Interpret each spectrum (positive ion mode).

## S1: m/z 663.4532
663.4581 81 = precursor
607.3908 31 = C38H56O4P+ (C4H8 lost)
552.3322 24
551.3293 78 = C34H48O4P+
531.3200 22
496.2650 20
495.2639 100 = C30H40O4P+
439.2058 75 = C26H32O4P+
383.1388 20 = C22H24O4P+
363.1736 22
327.0776 23
270.9678 24
178.8989 22
121.0132 23
Interpretation: Composition C42H64O4P+; not identified further. Likely class: Organic phosphoric acids and derivatives. Confidence 0.99. Elutes at 8.9 min.
Ranked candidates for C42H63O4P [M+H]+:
Tris(2,4-di-tert-butylphenyl)phosphate, CC(C)(C)c1ccc(OP(=O)(Oc2ccc(C(C)(C)C)cc2C(C)(C)C)Oc2ccc(C(C)(C)C)cc2C(C)(C)C)c(C(C)(C)C)c1 21%
CC(C)(C)c1cc(OP(=O)(Oc2ccc(C(C)(C)C)cc2C(C)(C)C)Oc2ccc(C(C)(C)C)cc2C(C)(C)C)cc(C(C)(C)C)c1 5%
tris(2,6-ditert-butylphenyl) phosphate, CC(C)(C)c1cccc(C(C)(C)C)c1OP(=O)(Oc1c(C(C)(C)C)cccc1C(C)(C)C)Oc1c(C(C)(C)C)cccc1C(C)(C)C 5%
tris(2,5-ditert-butylphenyl) phosphate, CC(C)(C)c1ccc(C(C)(C)C)c(OP(=O)(Oc2cc(C(C)(C)C)ccc2C(C)(C)C)Oc2cc(C(C)(C)C)ccc2C(C)(C)C)c1 4%
something else 65%

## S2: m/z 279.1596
277.1734 5
263.0881 4
251.9139 5
249.9395 5
243.8989 2
205.0863 34 = C12H13O3+ (C4H10O lost)
184.9457 6
167.0352 14 = C8H7O4+
167.0015 3
151.1749 2
149.0226 100 = C8H5O3+
Interpretation: C16H23O4+; most likely C16H22O4 as [M+H]+. No structure assigned. Likely class: Benzene and substituted derivatives. Confidence 0.97. Elutes at 6.3 min.

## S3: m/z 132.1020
132.0998 33
115.9630 17
112.9634 20
108.8645 6
86.0969 100 = C5H12N+ (CH2O2 lost)
Interpretation: C6H14NO2+; most likely C6H13NO2 as [M+H]+. No structure assigned. Likely class: Carboxylic acids and derivatives. Confidence 0.94. Elutes at 9.3 min.
Ranked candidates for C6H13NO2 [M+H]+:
Isoleucine, CCC(C)C(N)C(=O)O 27%
Leucine, CC(C)CC(N)C(=O)O 5%
something else 68%

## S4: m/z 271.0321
271.0325 100 = precursor
157.0148 8
156.0112 92 = C6H6NO2S+
108.0449 11 = C6H6NO+
92.0495 4 = C6H6N+
Interpretation: Putatively sulfamethizole (C9H10N4O2S2, [M+H]+): Cc1nnc(NS(=O)(=O)c2ccc(N)cc2)s1. Compound class: Benzenoids > Benzene and substituted derivatives. Elutes at 2.5 min.

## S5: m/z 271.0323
271.0320 88 = precursor
252.9629 2
157.0142 10
156.0115 100 = C6H6NO2S+
108.0450 13 = C6H6NO+
92.0499 3 = C6H6N+
Interpretation: Level 2: sulfamethizole | C9H10N4O2S2 | [M+H]+ | Cc1nnc(NS(=O)(=O)c2ccc(N)cc2)s1. Compound class: Benzenoids > Benzene and substituted derivatives. Elutes at 2.4 min.

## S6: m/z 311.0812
311.0807 100 = precursor
245.1026 5 = C12H13N4O2+ (H2O2S lost)
243.9157 1
218.0223 3
186.9862 1
173.0573 1 = C6H9N2O4+
157.0835 1
157.0130 1
156.0786 10
156.0129 6 = C6H6NO2S+
155.0652 2 = C7H11N2S+
110.0643 1
108.0466 3
92.0492 1 = C6H6N+
Interpretation: [M+H]+ of C12H14N4O4S. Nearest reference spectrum Sulfadimethoxine, c1cc(N)ccc1S(=O)(=O)Nc1cc(OC)nc(OC)n1; the fit is partial, so an isomer is as likely. Class: Benzenoids / Benzene and substituted derivatives. Elutes at 3.4 min.

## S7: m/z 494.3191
478.2978 72
478.2586 28
477.2963 100 = C24H42N2NaO6+ (NH3 lost)
421.2194 30
383.1693 33
365.1649 44 = C16H26N2NaO6+
325.1409 26 = C13H22N2NaO6+
309.1047 44 = C12H18N2NaO6+
270.3099 34
226.1823 26 = C13H24NO2+
224.0828 30
223.0707 44
214.2153 26 = C13H28NO+
181.1360 27
Interpretation: Ion C24H45N3NaO6+; neutral C24H45N3O6, RDBE 4; structure open. Elutes at 8.8 min.

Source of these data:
Mass spectrometer: maXis
This injection: method: C18 reverse phase, ESI positive, maXis; run type: pooled QC
Dataset: Shiseido skin samples
